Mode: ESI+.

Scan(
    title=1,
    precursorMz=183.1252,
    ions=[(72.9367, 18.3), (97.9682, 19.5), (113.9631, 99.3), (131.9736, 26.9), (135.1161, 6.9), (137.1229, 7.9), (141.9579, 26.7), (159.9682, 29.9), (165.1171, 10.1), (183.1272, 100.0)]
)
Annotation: Unassigned. RT 7.2 min.

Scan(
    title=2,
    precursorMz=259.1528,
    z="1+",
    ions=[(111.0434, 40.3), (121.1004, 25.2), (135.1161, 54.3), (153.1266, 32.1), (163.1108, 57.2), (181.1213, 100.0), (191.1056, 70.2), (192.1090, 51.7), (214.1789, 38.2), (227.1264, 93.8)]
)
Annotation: Likely formula C13H22O5 ([M+H]+, ion C13H23O5+). RT 6.9 min.
Fragment ions: m/z 111.0434 C6H7O2+; m/z 121.1004 C9H13+; m/z 135.1161 C10H15+; m/z 153.1266 C10H17O+; m/z 163.1108 C11H15O+; m/z 181.1213 C11H17O2+; m/z 191.1056 C12H15O2+; m/z 227.1264 C12H19O4+

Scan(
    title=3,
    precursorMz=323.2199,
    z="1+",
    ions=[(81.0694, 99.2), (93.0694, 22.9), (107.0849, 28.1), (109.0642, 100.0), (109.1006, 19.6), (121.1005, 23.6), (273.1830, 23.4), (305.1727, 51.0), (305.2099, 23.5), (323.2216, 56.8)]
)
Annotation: Composition C19H31O4+; not identified further. RT 7.2 min.
Fragment ions: m/z 81.0694 C6H9+; m/z 93.0694 C7H9+; m/z 107.0849 C8H11+; m/z 109.0642 C7H9O+; m/z 109.1006 C8H13+; m/z 121.1005 C9H13+; m/z 273.1830 C18H25O2+; m/z 305.2099 C19H29O3+; m/z 323.2216 precursor

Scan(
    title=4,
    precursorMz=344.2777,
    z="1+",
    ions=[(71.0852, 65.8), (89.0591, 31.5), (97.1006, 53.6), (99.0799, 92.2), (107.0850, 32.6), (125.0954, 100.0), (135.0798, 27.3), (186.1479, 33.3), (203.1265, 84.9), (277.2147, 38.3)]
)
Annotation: Composition C19H38NO4+; not identified further. RT 7.0 min.
Fragment ions: m/z 71.0852 C5H11+; m/z 97.1006 C7H13+; m/z 99.0799 C6H11O+; m/z 107.0850 C8H11+; m/z 125.0954 C8H13O+; m/z 135.0798 C9H11O+; m/z 186.1479 C10H20NO2+; m/z 203.1265 C10H19O4+; m/z 277.2147 C18H29O2+

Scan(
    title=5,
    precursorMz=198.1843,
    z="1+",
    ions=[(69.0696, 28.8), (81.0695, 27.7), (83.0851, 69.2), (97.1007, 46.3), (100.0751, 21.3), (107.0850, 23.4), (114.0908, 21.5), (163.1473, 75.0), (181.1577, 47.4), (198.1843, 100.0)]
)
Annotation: Composition C12H24NO+; not identified further. RT 6.9 min.
Fragment ions: m/z 69.0696 C5H9+; m/z 81.0695 C6H9+; m/z 83.0851 C6H11+; m/z 97.1007 C7H13+; m/z 100.0751 C5H10NO+; m/z 107.0850 C8H11+; m/z 114.0908 C6H12NO+; m/z 163.1473 C12H19+; m/z 181.1577 C12H21O+; m/z 198.1843 precursor

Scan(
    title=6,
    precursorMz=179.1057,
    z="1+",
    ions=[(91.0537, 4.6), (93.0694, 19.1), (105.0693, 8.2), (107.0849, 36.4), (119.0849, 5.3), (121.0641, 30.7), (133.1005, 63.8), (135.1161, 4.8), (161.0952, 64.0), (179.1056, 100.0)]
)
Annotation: Composition C11H15O2+; not identified further. RT 7.0 min.
Fragment ions: m/z 91.0537 C7H7+; m/z 93.0694 C7H9+; m/z 105.0693 C8H9+; m/z 107.0849 C8H11+; m/z 119.0849 C9H11+; m/z 121.0641 C8H9O+; m/z 133.1005 C10H13+; m/z 135.1161 C10H15+; m/z 161.0952 C11H13O+; m/z 179.1056 precursor

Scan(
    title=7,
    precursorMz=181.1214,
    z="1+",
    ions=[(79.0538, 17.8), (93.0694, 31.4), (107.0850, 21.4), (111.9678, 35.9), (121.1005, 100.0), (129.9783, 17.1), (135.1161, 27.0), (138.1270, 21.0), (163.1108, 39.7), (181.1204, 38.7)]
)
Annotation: Composition C11H17O2+; not identified further. RT 6.6 min.
Fragment ions: m/z 79.0538 C6H7+; m/z 93.0694 C7H9+; m/z 107.0850 C8H11+; m/z 121.1005 C9H13+; m/z 135.1161 C10H15+; m/z 163.1108 C11H15O+; m/z 181.1204 precursor

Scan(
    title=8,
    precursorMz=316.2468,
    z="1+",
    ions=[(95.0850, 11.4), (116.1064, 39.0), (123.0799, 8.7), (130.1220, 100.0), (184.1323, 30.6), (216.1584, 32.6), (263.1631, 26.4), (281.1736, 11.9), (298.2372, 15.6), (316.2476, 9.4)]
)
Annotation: Tentative composition C17H34NO4+. RT 6.6 min.
Fragment ions: m/z 95.0850 C7H11+; m/z 116.1064 C6H14NO+; m/z 123.0799 C8H11O+; m/z 130.1220 C7H16NO+; m/z 184.1323 C10H18NO2+; m/z 216.1584 C11H22NO3+; m/z 316.2476 precursor

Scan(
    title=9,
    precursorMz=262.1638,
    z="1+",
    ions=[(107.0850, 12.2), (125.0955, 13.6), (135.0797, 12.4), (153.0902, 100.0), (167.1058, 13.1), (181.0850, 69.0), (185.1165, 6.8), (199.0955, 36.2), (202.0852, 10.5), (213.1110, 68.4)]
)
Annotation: Likely formula C12H20O5 ([M+NH4]+, ion C12H24NO5+). RT 6.6 min.
Structure candidates for C12H20O5 [M+NH4]+, most likely first: dimethyl 4-oxodecanedioate, COC(=O)CCCCCC(=O)CCC(=O)OC 42%; dimethyl 5-oxodecanedioate, COC(=O)CCCCC(=O)CCCC(=O)OC 4%; other 54%
Fragment ions: m/z 107.0850 C8H11+; m/z 125.0955 C8H13O+; m/z 135.0797 C9H11O+; m/z 153.0902 C9H13O2+; m/z 167.1058 C10H15O2+; m/z 181.0850 C10H13O3+; m/z 185.1165 C10H17O3+; m/z 199.0955 C10H15O4+; m/z 213.1110 C11H17O4+

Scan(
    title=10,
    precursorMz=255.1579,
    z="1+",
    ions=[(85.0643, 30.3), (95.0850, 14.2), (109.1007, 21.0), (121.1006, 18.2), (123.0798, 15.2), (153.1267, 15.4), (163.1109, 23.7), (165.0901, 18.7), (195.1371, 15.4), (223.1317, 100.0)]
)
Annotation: Likely formula C14H22O4 ([M+H]+, ion C14H23O4+). RT 7.2 min.
Fragment ions: m/z 85.0643 C5H9O+; m/z 95.0850 C7H11+; m/z 109.1007 C8H13+; m/z 121.1006 C9H13+; m/z 123.0798 C8H11O+; m/z 153.1267 C10H17O+; m/z 163.1109 C11H15O+; m/z 165.0901 C10H13O2+; m/z 195.1371 C12H19O2+; m/z 223.1317 C13H19O3+

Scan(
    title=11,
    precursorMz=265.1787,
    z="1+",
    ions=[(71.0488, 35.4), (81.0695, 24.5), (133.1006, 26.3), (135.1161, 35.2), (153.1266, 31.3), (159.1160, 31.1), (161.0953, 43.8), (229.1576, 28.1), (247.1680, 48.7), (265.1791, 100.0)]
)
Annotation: Composition C16H25O3+; not identified further. RT 6.7 min.
Fragment ions: m/z 71.0488 C4H7O+; m/z 81.0695 C6H9+; m/z 133.1006 C10H13+; m/z 135.1161 C10H15+; m/z 153.1266 C10H17O+; m/z 159.1160 C12H15+; m/z 161.0953 C11H13O+; m/z 229.1576 C16H21O+; m/z 247.1680 C16H23O2+; m/z 265.1791 precursor

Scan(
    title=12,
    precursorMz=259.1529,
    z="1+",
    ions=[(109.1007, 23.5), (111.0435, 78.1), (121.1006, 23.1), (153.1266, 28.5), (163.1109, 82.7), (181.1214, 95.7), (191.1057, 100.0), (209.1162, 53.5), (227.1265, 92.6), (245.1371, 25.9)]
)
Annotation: Likely formula C13H22O5 ([M+H]+, ion C13H23O5+). RT 6.6 min.
Fragment ions: m/z 109.1007 C8H13+; m/z 111.0435 C6H7O2+; m/z 121.1006 C9H13+; m/z 153.1266 C10H17O+; m/z 163.1109 C11H15O+; m/z 181.1214 C11H17O2+; m/z 191.1057 C12H15O2+; m/z 209.1162 C12H17O3+; m/z 227.1265 C12H19O4+; m/z 245.1371 C12H21O5+

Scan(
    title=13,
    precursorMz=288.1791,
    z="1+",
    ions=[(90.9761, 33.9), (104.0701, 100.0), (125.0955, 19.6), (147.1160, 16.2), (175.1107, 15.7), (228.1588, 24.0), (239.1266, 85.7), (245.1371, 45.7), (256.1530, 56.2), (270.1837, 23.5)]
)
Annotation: Composition C14H26NO5+; not identified further. RT 6.7 min.
Fragment ions: m/z 104.0701 C4H10NO2+; m/z 125.0955 C8H13O+; m/z 147.1160 C11H15+; m/z 175.1107 C12H15O+; m/z 228.1588 C12H22NO3+; m/z 239.1266 C13H19O4+; m/z 245.1371 C12H21O5+; m/z 256.1530 C13H22NO4+

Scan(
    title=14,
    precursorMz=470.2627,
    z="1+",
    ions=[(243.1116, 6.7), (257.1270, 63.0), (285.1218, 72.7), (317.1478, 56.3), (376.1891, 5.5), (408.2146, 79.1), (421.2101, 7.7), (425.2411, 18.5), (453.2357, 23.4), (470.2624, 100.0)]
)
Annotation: Composition C26H36N3O5+; not identified further. RT 6.9 min.
Fragment ions: m/z 243.1116 C14H15N2O2+; m/z 257.1270 C15H17N2O2+; m/z 285.1218 C16H17N2O3+; m/z 317.1478 C17H21N2O4+; m/z 376.1891 C24H26NO3+; m/z 408.2146 C25H30NO4+; m/z 421.2101 C25H29N2O4+; m/z 425.2411 C25H33N2O4+; m/z 453.2357 C26H33N2O5+; m/z 470.2624 precursor

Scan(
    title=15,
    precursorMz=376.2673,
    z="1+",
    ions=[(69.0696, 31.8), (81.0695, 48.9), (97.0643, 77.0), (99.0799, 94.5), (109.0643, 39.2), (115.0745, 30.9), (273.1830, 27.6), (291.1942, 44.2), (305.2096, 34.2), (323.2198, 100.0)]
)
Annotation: Likely formula C19H34O6 ([M+NH4]+, ion C19H38NO6+). RT 6.9 min.
Fragment ions: m/z 69.0696 C5H9+; m/z 81.0695 C6H9+; m/z 97.0643 C6H9O+; m/z 99.0799 C6H11O+; m/z 109.0643 C7H9O+; m/z 115.0745 C6H11O2+; m/z 273.1830 C18H25O2+; m/z 291.1942 C18H27O3+; m/z 305.2096 C19H29O3+; m/z 323.2198 C19H31O4+

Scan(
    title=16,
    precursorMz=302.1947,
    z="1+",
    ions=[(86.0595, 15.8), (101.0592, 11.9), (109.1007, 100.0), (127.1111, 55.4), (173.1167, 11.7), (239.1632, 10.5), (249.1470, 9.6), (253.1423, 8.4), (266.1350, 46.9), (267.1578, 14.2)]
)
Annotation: Likely formula C15H24O5 ([M+NH4]+, ion C15H28NO5+). RT 6.7 min.
Fragment ions: m/z 101.0592 C5H9O2+; m/z 109.1007 C8H13+; m/z 127.1111 C8H15O+; m/z 173.1167 C9H17O3+; m/z 239.1632 C14H23O3+; m/z 249.1470 C15H21O3+; m/z 253.1423 C14H21O4+; m/z 267.1578 C15H23O4+

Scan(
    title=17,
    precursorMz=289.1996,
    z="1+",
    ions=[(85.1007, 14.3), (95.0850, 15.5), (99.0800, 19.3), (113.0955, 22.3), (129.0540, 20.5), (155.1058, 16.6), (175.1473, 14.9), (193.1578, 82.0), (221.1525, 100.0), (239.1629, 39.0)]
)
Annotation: Likely formula C15H28O5 ([M+H]+, ion C15H29O5+). RT 6.7 min.
Fragment ions: m/z 85.1007 C6H13+; m/z 95.0850 C7H11+; m/z 99.0800 C6H11O+; m/z 113.0955 C7H13O+; m/z 129.0540 C6H9O3+; m/z 155.1058 C9H15O2+; m/z 175.1473 C13H19+; m/z 193.1578 C13H21O+; m/z 221.1525 C14H21O2+; m/z 239.1629 C14H23O3+

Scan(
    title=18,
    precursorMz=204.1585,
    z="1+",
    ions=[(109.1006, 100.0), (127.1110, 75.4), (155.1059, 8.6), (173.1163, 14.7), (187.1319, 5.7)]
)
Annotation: Composition C10H22NO3+; not identified further. RT 6.8 min.
Fragment ions: m/z 109.1006 C8H13+; m/z 127.1110 C8H15O+; m/z 155.1059 C9H15O2+; m/z 173.1163 C9H17O3+; m/z 187.1319 C10H19O3+

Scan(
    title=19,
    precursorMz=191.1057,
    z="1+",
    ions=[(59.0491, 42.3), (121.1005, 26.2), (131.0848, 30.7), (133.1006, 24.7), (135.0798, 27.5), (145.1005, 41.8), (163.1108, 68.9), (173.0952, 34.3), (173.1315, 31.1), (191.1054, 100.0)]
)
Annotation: Composition C12H15O2+; not identified further. RT 6.6 min.
Fragment ions: m/z 59.0491 C3H7O+; m/z 121.1005 C9H13+; m/z 131.0848 C10H11+; m/z 133.1006 C10H13+; m/z 135.0798 C9H11O+; m/z 145.1005 C11H13+; m/z 163.1108 C11H15O+; m/z 173.0952 C12H13O+; m/z 191.1054 precursor

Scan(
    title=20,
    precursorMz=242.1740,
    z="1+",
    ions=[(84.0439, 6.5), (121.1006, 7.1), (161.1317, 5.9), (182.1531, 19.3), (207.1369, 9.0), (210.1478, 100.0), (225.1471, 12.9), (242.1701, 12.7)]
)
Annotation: Composition C13H24NO3+; not identified further. RT 7.1 min.
Fragment ions: m/z 84.0439 C4H6NO+; m/z 121.1006 C9H13+; m/z 161.1317 C12H17+; m/z 182.1531 C11H20NO+; m/z 207.1369 C13H19O2+; m/z 210.1478 C12H20NO2+; m/z 225.1471 C13H21O3+

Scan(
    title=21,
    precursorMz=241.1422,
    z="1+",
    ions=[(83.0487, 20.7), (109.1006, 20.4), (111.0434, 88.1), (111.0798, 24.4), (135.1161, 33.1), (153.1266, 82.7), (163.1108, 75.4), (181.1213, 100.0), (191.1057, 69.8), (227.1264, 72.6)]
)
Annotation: Composition C13H21O4+; not identified further. RT 6.9 min.
Fragment ions: m/z 83.0487 C5H7O+; m/z 109.1006 C8H13+; m/z 111.0434 C6H7O2+; m/z 111.0798 C7H11O+; m/z 135.1161 C10H15+; m/z 153.1266 C10H17O+; m/z 163.1108 C11H15O+; m/z 181.1213 C11H17O2+; m/z 191.1057 C12H15O2+; m/z 227.1264 C12H19O4+

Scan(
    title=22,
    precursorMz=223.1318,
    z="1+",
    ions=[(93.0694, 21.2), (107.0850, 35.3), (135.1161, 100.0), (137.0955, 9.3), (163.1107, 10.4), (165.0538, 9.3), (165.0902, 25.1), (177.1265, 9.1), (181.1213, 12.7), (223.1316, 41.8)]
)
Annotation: Likely formula C13H18O3 ([M+H]+, ion C13H19O3+). RT 6.7 min.
Fragment ions: m/z 93.0694 C7H9+; m/z 107.0850 C8H11+; m/z 135.1161 C10H15+; m/z 137.0955 C9H13O+; m/z 163.1107 C11H15O+; m/z 165.0538 C9H9O3+; m/z 165.0902 C10H13O2+; m/z 177.1265 C12H17O+; m/z 181.1213 C11H17O2+; m/z 223.1316 precursor

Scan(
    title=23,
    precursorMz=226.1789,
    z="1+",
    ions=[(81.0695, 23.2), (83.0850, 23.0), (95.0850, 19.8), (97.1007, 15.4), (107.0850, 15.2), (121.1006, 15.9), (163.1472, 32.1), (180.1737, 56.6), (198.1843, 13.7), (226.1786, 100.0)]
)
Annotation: Composition C13H24NO2+; not identified further. RT 6.9 min.
Fragment ions: m/z 81.0695 C6H9+; m/z 83.0850 C6H11+; m/z 95.0850 C7H11+; m/z 97.1007 C7H13+; m/z 107.0850 C8H11+; m/z 121.1006 C9H13+; m/z 163.1472 C12H19+; m/z 180.1737 C12H22N+; m/z 198.1843 C12H24NO+; m/z 226.1786 precursor

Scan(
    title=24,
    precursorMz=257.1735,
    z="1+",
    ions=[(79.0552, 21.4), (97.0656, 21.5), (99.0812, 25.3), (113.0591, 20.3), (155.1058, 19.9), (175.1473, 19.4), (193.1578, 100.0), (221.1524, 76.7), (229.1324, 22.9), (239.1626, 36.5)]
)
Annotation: Likely formula C14H24O4 ([M+H]+, ion C14H25O4+). RT 6.7 min.
Fragment ions: m/z 113.0591 C6H9O2+; m/z 155.1058 C9H15O2+; m/z 175.1473 C13H19+; m/z 193.1578 C13H21O+; m/z 221.1524 C14H21O2+; m/z 239.1626 C14H23O3+

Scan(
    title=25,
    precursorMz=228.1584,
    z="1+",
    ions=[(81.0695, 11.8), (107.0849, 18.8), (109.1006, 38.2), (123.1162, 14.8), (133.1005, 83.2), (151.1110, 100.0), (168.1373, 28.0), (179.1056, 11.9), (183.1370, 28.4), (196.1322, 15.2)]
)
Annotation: Composition C12H22NO3+; not identified further. RT 6.8 min.
Fragment ions: m/z 81.0695 C6H9+; m/z 107.0849 C8H11+; m/z 109.1006 C8H13+; m/z 123.1162 C9H15+; m/z 133.1005 C10H13+; m/z 151.1110 C10H15O+; m/z 168.1373 C10H18NO+; m/z 179.1056 C11H15O2+; m/z 183.1370 C11H19O2+; m/z 196.1322 C11H18NO2+

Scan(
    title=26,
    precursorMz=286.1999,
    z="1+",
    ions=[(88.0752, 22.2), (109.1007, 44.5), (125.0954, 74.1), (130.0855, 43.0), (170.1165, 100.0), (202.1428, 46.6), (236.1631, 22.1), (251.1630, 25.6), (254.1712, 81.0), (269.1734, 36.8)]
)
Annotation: Composition C15H28NO4+; not identified further. RT 7.3 min.
Fragment ions: m/z 109.1007 C8H13+; m/z 125.0954 C8H13O+; m/z 170.1165 C9H16NO2+; m/z 202.1428 C10H20NO3+; m/z 236.1631 C14H22NO2+; m/z 251.1630 C15H23O3+; m/z 269.1734 C15H25O4+

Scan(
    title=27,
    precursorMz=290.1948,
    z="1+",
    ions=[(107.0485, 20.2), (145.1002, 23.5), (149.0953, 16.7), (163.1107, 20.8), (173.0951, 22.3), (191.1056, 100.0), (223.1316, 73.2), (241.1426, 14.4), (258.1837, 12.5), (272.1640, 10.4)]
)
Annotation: Likely formula C14H24O5 ([M+NH4]+, ion C14H28NO5+). Class: Fatty Acyls. RT 7.3 min.
Structure candidates for C14H24O5 [M+NH4]+, most likely first: dimethyl 4-oxododecanedioate, COC(=O)CCCCCCCC(=O)CCC(=O)OC 6%; dimethyl 6-oxododecanedioate, COC(=O)CCCCCC(=O)CCCCC(=O)OC 5%; other 89%
Fragment ions: m/z 107.0485 C7H7O+; m/z 145.1002 C11H13+; m/z 149.0953 C10H13O+; m/z 163.1107 C11H15O+; m/z 173.0951 C12H13O+; m/z 191.1056 C12H15O2+; m/z 223.1316 C13H19O3+; m/z 241.1426 C13H21O4+

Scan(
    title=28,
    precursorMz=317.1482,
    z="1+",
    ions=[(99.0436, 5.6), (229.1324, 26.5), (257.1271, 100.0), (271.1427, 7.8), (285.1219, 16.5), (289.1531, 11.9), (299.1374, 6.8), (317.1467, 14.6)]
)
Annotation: Composition C17H21N2O4+; not identified further. Class: Tetrapyrroles and derivatives. RT 6.7 min.
Fragment ions: m/z 99.0436 C5H7O2+; m/z 229.1324 C14H17N2O+; m/z 257.1271 C15H17N2O2+; m/z 271.1427 C16H19N2O2+; m/z 285.1219 C16H17N2O3+; m/z 289.1531 C16H21N2O3+; m/z 299.1374 C17H19N2O3+; m/z 317.1467 precursor

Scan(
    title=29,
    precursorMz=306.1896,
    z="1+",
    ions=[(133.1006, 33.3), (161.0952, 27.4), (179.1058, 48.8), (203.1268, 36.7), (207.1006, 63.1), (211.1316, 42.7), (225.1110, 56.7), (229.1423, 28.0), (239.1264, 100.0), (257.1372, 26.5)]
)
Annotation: Likely formula C14H24O6 ([M+NH4]+, ion C14H28NO6+). RT 6.9 min.
Fragment ions: m/z 133.1006 C10H13+; m/z 161.0952 C11H13O+; m/z 179.1058 C11H15O2+; m/z 203.1268 C10H19O4+; m/z 207.1006 C12H15O3+; m/z 211.1316 C12H19O3+; m/z 225.1110 C12H17O4+; m/z 229.1423 C12H21O4+; m/z 239.1264 C13H19O4+; m/z 257.1372 C13H21O5+

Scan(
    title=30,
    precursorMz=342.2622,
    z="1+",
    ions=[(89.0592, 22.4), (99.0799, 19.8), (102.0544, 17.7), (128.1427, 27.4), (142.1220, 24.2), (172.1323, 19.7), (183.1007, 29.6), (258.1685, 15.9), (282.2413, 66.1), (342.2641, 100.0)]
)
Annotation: Tentative composition C19H36NO4+. RT 7.2 min.
Fragment ions: m/z 99.0799 C6H11O+; m/z 102.0544 C4H8NO2+; m/z 128.1427 C8H18N+; m/z 142.1220 C8H16NO+; m/z 172.1323 C9H18NO2+; m/z 183.1007 C10H15O3+; m/z 258.1685 C13H24NO4+; m/z 282.2413 C17H32NO2+; m/z 342.2641 precursor

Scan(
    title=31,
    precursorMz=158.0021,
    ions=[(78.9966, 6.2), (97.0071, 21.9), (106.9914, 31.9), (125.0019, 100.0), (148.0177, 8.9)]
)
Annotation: No annotation. RT 6.6 min.

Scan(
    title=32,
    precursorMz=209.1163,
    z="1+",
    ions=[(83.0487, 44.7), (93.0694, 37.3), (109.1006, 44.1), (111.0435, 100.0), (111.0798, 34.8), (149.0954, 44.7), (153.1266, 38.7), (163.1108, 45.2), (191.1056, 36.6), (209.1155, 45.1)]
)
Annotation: Composition C12H17O3+; not identified further. RT 6.6 min.
Fragment ions: m/z 83.0487 C5H7O+; m/z 93.0694 C7H9+; m/z 109.1006 C8H13+; m/z 111.0435 C6H7O2+; m/z 111.0798 C7H11O+; m/z 149.0954 C10H13O+; m/z 153.1266 C10H17O+; m/z 163.1108 C11H15O+; m/z 191.1056 C12H15O2+; m/z 209.1155 precursor

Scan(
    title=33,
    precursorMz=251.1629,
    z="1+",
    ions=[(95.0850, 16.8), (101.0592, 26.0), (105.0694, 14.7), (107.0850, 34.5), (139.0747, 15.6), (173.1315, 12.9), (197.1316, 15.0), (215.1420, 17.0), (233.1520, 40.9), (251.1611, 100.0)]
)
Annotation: Unknown. RT 6.6 min.

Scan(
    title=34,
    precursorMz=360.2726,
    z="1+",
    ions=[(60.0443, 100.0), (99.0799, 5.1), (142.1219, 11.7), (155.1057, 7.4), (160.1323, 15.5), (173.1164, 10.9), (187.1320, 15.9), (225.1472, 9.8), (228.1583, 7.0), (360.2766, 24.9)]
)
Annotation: Likely formula C19H37NO5 ([M+H]+, ion C19H38NO5+). RT 7.0 min.
Fragment ions: m/z 60.0443 C2H6NO+; m/z 99.0799 C6H11O+; m/z 142.1219 C8H16NO+; m/z 155.1057 C9H15O2+; m/z 160.1323 C8H18NO2+; m/z 173.1164 C9H17O3+; m/z 187.1320 C10H19O3+; m/z 228.1583 C12H22NO3+; m/z 360.2766 precursor

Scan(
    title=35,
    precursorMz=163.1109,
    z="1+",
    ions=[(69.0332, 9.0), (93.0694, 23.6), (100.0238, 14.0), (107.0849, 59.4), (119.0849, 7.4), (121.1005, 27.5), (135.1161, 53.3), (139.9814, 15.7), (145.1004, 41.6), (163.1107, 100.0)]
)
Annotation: Composition C11H15O+; not identified further. RT 7.2 min.
Structure candidates for C11H16O2 [M+H-H2O]+, most likely first: Dihydroactinidiolide, CC1(C)CCCC2(C)OC(=O)C=C12 23%; other 77%
Fragment ions: m/z 69.0332 C4H5O+; m/z 93.0694 C7H9+; m/z 107.0849 C8H11+; m/z 119.0849 C9H11+; m/z 121.1005 C9H13+; m/z 135.1161 C10H15+; m/z 145.1004 C11H13+; m/z 163.1107 precursor

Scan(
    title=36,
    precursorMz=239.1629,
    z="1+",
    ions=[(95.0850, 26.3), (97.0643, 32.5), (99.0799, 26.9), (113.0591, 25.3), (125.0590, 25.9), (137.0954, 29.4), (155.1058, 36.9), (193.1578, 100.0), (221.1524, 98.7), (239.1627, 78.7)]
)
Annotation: Composition C14H23O3+; not identified further. RT 6.7 min.
Fragment ions: m/z 95.0850 C7H11+; m/z 97.0643 C6H9O+; m/z 99.0799 C6H11O+; m/z 113.0591 C6H9O2+; m/z 125.0590 C7H9O2+; m/z 137.0954 C9H13O+; m/z 155.1058 C9H15O2+; m/z 193.1578 C13H21O+; m/z 221.1524 C14H21O2+; m/z 239.1627 precursor

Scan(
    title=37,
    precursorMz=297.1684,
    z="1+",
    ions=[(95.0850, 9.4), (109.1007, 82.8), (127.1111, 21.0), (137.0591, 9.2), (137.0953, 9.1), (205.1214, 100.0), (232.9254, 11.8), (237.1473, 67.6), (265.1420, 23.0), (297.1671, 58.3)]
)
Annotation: Composition C16H25O5+; not identified further. RT 7.1 min.
Fragment ions: m/z 95.0850 C7H11+; m/z 109.1007 C8H13+; m/z 127.1111 C8H15O+; m/z 137.0591 C8H9O2+; m/z 137.0953 C9H13O+; m/z 205.1214 C13H17O2+; m/z 237.1473 C14H21O3+; m/z 265.1420 C15H21O4+; m/z 297.1671 precursor

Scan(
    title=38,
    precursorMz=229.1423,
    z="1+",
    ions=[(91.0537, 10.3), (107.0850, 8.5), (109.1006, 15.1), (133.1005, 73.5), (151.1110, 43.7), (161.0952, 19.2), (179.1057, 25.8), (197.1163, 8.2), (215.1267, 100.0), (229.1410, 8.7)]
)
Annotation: Likely formula C12H20O4 ([M+H]+, ion C12H21O4+). RT 7.3 min.
Fragment ions: m/z 91.0537 C7H7+; m/z 107.0850 C8H11+; m/z 109.1006 C8H13+; m/z 133.1005 C10H13+; m/z 151.1110 C10H15O+; m/z 161.0952 C11H13O+; m/z 179.1057 C11H15O2+; m/z 197.1163 C11H17O3+; m/z 215.1267 C11H19O4+; m/z 229.1410 precursor

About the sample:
Source given for the study: environmental samples
This injection: extract: PPL solid-phase extraction; method: laboratory 30; material: algae extract
Project: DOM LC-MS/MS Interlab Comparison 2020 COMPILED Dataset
